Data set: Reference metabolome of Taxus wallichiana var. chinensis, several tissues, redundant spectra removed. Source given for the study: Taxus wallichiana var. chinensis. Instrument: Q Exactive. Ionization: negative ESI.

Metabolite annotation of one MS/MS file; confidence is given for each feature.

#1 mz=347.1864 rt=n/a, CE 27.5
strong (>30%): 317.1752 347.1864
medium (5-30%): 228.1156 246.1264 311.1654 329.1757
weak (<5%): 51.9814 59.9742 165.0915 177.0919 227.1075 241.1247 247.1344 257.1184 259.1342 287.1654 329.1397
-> Composition C20H27O5-; not identified further. (p = 1.00)

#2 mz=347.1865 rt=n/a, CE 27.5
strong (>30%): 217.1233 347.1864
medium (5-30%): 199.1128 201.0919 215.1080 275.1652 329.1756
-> Composition C20H27O5-; not identified further. (p = 1.00)

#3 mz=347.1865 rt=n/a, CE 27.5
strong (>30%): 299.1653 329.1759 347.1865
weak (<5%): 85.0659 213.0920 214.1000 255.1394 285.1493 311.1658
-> Composition C20H27O5-; not identified further. Likely class: Prenol lipids. (p = 1.00)

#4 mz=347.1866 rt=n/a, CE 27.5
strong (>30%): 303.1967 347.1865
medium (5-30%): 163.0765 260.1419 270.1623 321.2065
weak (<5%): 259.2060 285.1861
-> Composition C20H27O5-; not identified further. (p = 1.00)

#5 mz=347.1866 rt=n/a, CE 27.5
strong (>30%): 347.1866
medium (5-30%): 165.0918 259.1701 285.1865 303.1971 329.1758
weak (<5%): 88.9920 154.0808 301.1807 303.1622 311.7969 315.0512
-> Composition C20H27O5-; not identified further. Likely class: Prenol lipids. (p = 1.00)

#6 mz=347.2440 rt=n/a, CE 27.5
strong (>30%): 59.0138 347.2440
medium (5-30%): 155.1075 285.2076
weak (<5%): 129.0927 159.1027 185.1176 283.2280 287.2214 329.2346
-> Ion C18H35O6-, likely [M-H]- of C18H36O6; structure open. Likely class: Fatty Acyls. (p = 0.98).
Ranked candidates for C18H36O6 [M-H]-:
- O=C(O)CC(O)CCCCCCCC(O)C(O)CCCCCCO (in silico) (0.18)
- O=C(O)CC(O)CCCCCC(O)C(O)CCCCCCCCO (in silico) (0.03)
- something else (0.79)

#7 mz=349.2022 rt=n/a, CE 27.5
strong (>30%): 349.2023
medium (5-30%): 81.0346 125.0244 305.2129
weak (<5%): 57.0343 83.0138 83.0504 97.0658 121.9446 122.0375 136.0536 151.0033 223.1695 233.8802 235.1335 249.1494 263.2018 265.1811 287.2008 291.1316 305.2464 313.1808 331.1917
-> Ion C20H29O5-, likely [M-H]- of C20H30O5; structure open. Likely class: Organooxygen compounds. (p = 0.99).
Ranked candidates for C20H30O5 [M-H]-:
- CC(=O)CCCCCCCCCCCC(=O)c1c(O)cc(O)cc1O (in silico) (0.05)
- 1-(2,4,6-trihydroxyphenyl)tetradecane-1,3-dione, CCCCCCCCCCCC(=O)CC(=O)c1c(O)cc(O)cc1O (0.05)
- CCCC(=O)CCCCCCCCCC(=O)c1c(O)cc(O)cc1O (in silico) (0.03)
- something else (0.87)

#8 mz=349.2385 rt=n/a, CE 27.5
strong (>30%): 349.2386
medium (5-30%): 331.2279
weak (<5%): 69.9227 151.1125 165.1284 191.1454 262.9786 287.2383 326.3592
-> Ion C21H33O4-, likely [M-H]- of C21H34O4; structure open. (p = 0.97).
Ranked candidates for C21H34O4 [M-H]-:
- 5-trans U-46619, CCCCCC(O)C=CC1C2CC(CO2)C1CC=CCCCC(=O)O (0.13)
- CCCCCC(O)C=CC1C2CCC(O2)C1CC=CCCCC(=O)O (0.06)
- CCCCCC(C)C=CC1C(O)CC(=O)C1CC=CCCCC(=O)O (0.06)
- CCCCCC1=CC(O)C=CCC=C(CCC(C)CCCC(=O)O)O1 (0.05)
- CCCCCC(O)C=CC1CC2CC(O2)C1CC=CCCCC(=O)O (0.03)
- something else (0.67)

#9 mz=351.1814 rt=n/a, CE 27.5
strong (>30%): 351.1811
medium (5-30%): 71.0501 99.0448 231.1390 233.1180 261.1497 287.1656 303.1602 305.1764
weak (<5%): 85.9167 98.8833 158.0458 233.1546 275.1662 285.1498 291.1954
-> Composition C19H27O6-; not identified further. (p = 1.00)

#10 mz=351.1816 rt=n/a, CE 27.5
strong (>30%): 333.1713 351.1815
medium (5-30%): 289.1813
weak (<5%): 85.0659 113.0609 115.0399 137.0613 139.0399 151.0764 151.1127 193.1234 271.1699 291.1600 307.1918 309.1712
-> Composition C19H27O6-; not identified further. (p = 1.00)

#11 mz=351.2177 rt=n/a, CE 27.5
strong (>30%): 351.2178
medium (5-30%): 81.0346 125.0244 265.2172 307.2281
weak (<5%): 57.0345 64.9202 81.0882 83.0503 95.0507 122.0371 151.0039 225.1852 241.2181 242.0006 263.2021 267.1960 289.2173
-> Composition C20H31O5-; not identified further. Likely class: Fatty Acyls. (p = 1.00)

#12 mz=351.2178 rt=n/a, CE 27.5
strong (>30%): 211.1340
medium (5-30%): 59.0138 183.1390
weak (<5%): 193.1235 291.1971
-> Composition C20H31O5-; not identified further. (p = 0.99)

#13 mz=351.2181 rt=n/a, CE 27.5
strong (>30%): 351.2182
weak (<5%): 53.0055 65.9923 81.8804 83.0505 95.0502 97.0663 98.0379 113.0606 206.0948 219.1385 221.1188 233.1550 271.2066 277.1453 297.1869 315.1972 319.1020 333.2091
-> Composition C20H31O5-; not identified further. Likely class: Fatty Acyls. (p = 1.00)

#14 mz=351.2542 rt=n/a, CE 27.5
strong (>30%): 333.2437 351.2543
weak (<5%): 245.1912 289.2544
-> Ion C21H35O4-, likely [M-H]- of C21H36O4; structure open. (p = 0.94)

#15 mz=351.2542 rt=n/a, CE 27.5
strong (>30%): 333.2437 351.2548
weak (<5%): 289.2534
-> Ion C21H35O4-, likely [M-H]- of C21H36O4; structure open. (p = 0.94)

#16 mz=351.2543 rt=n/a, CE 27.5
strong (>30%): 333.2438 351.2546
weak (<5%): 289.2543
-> Ion C21H35O4-, likely [M-H]- of C21H36O4; structure open. (p = 0.94)

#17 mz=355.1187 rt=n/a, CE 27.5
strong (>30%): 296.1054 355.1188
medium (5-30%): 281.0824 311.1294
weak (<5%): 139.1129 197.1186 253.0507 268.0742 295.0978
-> Composition C20H19O6-; not identified further. (p = 1.00)

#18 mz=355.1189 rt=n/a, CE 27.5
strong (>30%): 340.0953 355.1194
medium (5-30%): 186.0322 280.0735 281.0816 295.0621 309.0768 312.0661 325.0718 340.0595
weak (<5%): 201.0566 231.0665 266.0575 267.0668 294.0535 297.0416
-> Ion C20H19O6-, likely [M-H]- of C20H20O6; structure open. (p = 1.00).
Ranked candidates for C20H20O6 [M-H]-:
- COc1cc(C2c3cc(O)c(OC)cc3C=C(C=O)C2CO)ccc1O (0.39)
- Vitedoin a, COc1cc(C2c3c(ccc(O)c3OC)C=C(C=O)C2CO)ccc1O (0.20)
- Conidendrin, COc1cc(C2c3cc(O)c(OC)cc3CC3C(=O)OCC32)ccc1O (0.10)
- COc1cc(C(=O)C2=Cc3cc(O)c(OC)cc3CC2CO)ccc1O (0.05)
- something else (0.26)
